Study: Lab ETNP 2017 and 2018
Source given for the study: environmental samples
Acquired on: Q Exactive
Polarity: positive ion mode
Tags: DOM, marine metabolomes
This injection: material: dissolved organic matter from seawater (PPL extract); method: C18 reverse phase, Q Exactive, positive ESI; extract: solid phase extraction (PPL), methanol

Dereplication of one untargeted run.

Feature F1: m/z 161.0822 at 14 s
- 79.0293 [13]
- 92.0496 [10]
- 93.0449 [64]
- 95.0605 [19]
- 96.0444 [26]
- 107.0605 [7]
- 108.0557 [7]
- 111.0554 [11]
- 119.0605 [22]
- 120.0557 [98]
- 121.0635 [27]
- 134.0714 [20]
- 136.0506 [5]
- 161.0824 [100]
The ion is C8H9N4+.

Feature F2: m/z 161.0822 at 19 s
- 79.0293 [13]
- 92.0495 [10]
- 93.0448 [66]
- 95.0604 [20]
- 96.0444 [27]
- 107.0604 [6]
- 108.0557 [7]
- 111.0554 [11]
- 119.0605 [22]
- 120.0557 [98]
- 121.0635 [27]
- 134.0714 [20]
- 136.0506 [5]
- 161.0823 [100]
The ion is C8H9N4+.

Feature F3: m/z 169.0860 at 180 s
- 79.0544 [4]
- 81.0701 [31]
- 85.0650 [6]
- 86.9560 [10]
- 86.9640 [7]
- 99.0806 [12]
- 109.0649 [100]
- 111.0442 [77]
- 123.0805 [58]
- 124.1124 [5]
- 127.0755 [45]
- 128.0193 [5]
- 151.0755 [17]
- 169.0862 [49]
The ion is C9H13O3+.
Structure candidates for C9H12O3 [M+H]+, most likely first: 3-methyl-2-(3-oxobutyl)-2H-furan-5-one, CC(=O)CCC1OC(=O)C=C1C 0.18; Epoxyoxophorone, CC1(C)CC(=O)C2OC2(C)C1=O 0.04; 2-(3-oxobutyl)cyclopentane-1,3-dione, CC(=O)CCC1C(=O)CCC1=O 0.03; CC(=O)CCC1=C(C)COC1=O (in silico) 0.03; other 0.72

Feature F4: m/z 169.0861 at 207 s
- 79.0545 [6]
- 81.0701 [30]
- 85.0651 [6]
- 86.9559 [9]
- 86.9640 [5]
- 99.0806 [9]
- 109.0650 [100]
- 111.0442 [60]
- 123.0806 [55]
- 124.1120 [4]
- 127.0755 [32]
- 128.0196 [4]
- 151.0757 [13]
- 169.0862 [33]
C9H13O3+; most likely C9H12O3 as [M+H]+. No structure assigned.
Structure candidates for C9H12O3 [M+H]+, most likely first: 3-methyl-2-(3-oxobutyl)-2H-furan-5-one, CC(=O)CCC1OC(=O)C=C1C 0.40; 3,5-dimethyl-5-(2-oxopropyl)furan-2-one, CC(=O)CC1(C)C=C(C)C(=O)O1 0.10; CC(=O)CCC1=C(C)COC1=O (in silico) 0.05; other 0.45

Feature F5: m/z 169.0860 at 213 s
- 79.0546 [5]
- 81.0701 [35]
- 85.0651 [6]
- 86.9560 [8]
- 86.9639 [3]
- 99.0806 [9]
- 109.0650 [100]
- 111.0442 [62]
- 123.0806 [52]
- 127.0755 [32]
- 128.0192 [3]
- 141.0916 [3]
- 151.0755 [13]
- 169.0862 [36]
C9H13O3+; most likely C9H12O3 as [M+H]+. No structure assigned.
Structure candidates for C9H12O3 [M+H]+, most likely first: 3-methyl-2-(3-oxobutyl)-2H-furan-5-one, CC(=O)CCC1OC(=O)C=C1C 0.13; 3,5-dimethyl-5-(2-oxopropyl)furan-2-one, CC(=O)CC1(C)C=C(C)C(=O)O1 0.05; CC(=O)CCC1=C(C)COC1=O (in silico) 0.04; other 0.78

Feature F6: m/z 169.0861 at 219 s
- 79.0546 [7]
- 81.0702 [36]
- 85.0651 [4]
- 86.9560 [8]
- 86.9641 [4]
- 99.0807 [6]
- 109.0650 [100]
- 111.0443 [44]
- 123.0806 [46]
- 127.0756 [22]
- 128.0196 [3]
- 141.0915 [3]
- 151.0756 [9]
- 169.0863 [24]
C9H13O3+; most likely C9H12O3 as [M+H]+. No structure assigned.
Structure candidates for C9H12O3 [M+H]+, most likely first: 3-methyl-2-(3-oxobutyl)-2H-furan-5-one, CC(=O)CCC1OC(=O)C=C1C 0.27; 3,5-dimethyl-5-(2-oxopropyl)furan-2-one, CC(=O)CC1(C)C=C(C)C(=O)O1 0.14; CC(=O)CCC1=C(C)COC1=O (in silico) 0.05; other 0.54

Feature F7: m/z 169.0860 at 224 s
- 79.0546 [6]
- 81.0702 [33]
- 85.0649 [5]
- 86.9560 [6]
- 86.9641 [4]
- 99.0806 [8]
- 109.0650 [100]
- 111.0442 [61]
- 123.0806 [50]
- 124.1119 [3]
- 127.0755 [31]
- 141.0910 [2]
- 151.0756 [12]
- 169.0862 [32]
C9H13O3+; most likely C9H12O3 as [M+H]+. No structure assigned.
Structure candidates for C9H12O3 [M+H]+, most likely first: 3-methyl-2-(3-oxobutyl)-2H-furan-5-one, CC(=O)CCC1OC(=O)C=C1C 0.13; 3,5-dimethyl-5-(2-oxopropyl)furan-2-one, CC(=O)CC1(C)C=C(C)C(=O)O1 0.05; CC(=O)CCC1=C(C)COC1=O (in silico) 0.04; other 0.78

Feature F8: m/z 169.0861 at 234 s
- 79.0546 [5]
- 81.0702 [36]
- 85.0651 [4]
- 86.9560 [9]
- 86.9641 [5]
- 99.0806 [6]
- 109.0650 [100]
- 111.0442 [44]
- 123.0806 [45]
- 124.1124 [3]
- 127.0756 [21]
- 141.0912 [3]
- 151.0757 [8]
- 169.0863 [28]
C9H13O3+; most likely C9H12O3 as [M+H]+. No structure assigned.
Structure candidates for C9H12O3 [M+H]+, most likely first: 3-methyl-2-(3-oxobutyl)-2H-furan-5-one, CC(=O)CCC1OC(=O)C=C1C 0.27; 3,5-dimethyl-5-(2-oxopropyl)furan-2-one, CC(=O)CC1(C)C=C(C)C(=O)O1 0.14; CC(=O)CCC1=C(C)COC1=O (in silico) 0.05; other 0.54

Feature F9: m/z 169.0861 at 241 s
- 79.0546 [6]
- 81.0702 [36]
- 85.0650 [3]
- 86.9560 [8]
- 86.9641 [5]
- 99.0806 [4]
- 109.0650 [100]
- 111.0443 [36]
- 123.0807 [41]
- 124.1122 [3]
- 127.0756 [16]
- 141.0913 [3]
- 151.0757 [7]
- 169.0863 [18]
C9H13O3+; most likely C9H12O3 as [M+H]+. No structure assigned.
Structure candidates for C9H12O3 [M+H]+, most likely first: 3-methyl-2-(3-oxobutyl)-2H-furan-5-one, CC(=O)CCC1OC(=O)C=C1C 0.27; 3,5-dimethyl-5-(2-oxopropyl)furan-2-one, CC(=O)CC1(C)C=C(C)C(=O)O1 0.14; CC(=O)CCC1=C(C)COC1=O (in silico) 0.05; other 0.54

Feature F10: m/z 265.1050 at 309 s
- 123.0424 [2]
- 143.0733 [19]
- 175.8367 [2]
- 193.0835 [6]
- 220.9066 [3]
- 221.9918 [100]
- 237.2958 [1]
No annotation.

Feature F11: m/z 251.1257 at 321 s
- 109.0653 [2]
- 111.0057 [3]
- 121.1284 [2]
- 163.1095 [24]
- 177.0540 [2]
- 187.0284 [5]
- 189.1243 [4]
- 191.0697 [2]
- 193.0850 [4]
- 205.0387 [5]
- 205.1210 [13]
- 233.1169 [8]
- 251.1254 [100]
C12H20NaO4+; most likely C12H20O4 as [M+Na]+. No structure assigned.

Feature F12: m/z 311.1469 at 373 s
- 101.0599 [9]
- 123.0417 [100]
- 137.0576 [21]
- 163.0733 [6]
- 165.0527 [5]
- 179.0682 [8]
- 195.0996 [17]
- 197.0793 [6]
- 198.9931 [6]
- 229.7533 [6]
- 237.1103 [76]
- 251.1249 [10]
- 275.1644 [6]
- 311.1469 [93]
C14H24NaO6+; most likely C14H24O6 as [M+Na]+. No structure assigned.

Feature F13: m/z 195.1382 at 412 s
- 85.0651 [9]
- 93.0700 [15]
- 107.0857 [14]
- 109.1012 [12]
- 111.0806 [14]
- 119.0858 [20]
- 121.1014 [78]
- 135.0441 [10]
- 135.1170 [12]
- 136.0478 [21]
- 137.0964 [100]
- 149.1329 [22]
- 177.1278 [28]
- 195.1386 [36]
The ion is C12H19O2+.

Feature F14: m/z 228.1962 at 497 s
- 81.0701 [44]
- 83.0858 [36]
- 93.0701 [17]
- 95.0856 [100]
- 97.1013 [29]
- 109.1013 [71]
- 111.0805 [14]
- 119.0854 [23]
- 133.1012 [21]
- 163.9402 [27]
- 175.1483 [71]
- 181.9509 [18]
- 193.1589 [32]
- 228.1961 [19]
The ion is C13H26NO2+. Likely class: Fatty Acyls.

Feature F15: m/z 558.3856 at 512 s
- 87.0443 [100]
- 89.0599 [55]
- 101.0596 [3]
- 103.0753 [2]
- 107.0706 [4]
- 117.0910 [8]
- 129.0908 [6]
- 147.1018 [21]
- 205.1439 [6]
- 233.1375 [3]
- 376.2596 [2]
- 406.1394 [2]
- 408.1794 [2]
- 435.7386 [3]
C26H56NO11+; most likely C26H52O11 as [M+NH4]+. No structure assigned. Likely class: Organooxygen compounds.

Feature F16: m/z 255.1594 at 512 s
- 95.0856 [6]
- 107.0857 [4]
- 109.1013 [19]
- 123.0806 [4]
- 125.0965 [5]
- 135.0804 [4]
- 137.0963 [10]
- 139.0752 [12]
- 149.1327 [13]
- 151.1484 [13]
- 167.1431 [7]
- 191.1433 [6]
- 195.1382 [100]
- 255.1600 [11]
The ion is C14H23O4+.

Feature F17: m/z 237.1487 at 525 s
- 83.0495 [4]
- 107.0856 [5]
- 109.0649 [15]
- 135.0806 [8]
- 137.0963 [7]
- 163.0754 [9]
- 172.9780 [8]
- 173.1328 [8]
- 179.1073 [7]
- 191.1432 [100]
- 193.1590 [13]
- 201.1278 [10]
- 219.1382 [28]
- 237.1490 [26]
C14H21O3+; most likely C14H20O3 as [M+H]+. No structure assigned.

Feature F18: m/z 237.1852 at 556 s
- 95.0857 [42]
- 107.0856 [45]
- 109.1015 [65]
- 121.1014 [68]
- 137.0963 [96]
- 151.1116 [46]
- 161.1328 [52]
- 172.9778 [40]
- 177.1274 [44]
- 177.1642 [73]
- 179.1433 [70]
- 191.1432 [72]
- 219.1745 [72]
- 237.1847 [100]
The ion is C15H25O2+. Likely class: Prenol lipids.

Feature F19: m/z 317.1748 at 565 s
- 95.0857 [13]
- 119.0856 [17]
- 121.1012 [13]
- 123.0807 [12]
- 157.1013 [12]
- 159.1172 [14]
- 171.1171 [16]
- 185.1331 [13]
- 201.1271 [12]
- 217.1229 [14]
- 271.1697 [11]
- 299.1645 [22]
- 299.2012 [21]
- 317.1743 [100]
The ion is C19H25O4+.

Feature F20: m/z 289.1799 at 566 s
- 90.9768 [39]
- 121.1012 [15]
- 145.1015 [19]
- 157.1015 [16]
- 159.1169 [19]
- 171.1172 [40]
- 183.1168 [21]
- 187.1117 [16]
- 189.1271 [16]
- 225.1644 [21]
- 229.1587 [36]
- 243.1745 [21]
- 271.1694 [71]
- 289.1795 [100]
The ion is C18H25O3+.

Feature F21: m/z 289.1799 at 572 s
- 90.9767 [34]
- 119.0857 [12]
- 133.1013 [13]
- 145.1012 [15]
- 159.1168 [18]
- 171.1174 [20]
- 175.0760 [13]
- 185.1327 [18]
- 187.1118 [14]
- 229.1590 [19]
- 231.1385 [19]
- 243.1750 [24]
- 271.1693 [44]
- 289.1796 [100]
The ion is C18H25O3+.

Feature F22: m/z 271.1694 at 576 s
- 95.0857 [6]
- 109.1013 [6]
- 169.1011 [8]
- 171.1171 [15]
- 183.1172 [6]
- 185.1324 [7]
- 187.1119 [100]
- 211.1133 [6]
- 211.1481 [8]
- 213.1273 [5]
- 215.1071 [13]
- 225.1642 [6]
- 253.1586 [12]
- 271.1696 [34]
The ion is C18H23O2+.

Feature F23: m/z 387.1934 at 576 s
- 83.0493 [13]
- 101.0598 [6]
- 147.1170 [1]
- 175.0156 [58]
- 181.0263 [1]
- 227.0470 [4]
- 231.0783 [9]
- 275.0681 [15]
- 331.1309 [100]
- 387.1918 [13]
Unknown.

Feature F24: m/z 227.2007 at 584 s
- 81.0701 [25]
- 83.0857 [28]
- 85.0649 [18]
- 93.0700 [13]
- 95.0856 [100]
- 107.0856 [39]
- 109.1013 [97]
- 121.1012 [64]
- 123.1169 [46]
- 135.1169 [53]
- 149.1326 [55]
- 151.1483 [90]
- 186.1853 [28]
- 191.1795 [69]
The ion is C14H27O2+.

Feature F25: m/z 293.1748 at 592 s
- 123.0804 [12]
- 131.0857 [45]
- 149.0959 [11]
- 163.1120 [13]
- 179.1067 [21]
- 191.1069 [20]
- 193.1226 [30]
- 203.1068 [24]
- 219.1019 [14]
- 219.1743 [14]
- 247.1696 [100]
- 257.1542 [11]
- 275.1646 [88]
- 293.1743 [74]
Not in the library, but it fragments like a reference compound (CC(C(=O)O)=C1CCC2(C)CCC(O)C(C)C2C1=O) offset by +26.0157 = +C2H2. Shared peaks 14, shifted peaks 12. So [M+H]+ of C17H24O4. The formula is firmer than the structure.

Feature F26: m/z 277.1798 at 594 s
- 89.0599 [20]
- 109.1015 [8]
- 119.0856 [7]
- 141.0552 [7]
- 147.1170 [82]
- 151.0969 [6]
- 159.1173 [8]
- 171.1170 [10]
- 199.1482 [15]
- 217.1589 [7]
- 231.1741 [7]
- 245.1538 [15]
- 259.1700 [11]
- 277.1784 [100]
No confident match or formula.

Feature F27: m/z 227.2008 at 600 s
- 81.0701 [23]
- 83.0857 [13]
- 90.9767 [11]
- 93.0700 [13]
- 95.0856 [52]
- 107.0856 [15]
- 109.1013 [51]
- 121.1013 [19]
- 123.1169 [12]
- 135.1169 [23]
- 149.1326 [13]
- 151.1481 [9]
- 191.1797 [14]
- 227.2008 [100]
The ion is C14H27O2+.

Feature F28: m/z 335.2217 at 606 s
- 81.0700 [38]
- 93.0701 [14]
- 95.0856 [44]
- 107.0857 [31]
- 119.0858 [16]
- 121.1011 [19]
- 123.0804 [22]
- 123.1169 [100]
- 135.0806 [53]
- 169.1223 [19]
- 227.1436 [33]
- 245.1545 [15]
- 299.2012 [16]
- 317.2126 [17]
Unassigned.

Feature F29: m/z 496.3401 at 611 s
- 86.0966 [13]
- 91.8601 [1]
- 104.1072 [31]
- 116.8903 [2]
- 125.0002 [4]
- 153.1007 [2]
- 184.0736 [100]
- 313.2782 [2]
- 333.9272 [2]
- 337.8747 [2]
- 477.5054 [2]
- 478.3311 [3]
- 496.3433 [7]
Lipid: LPC 16:0 (C24H50NO7P, [M+H]+).

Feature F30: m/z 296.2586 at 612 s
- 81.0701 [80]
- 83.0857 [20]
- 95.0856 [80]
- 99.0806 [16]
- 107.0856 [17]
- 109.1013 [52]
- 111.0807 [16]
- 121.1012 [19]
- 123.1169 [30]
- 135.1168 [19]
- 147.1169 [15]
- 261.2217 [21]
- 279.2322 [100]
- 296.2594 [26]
The ion is C18H34NO2+.
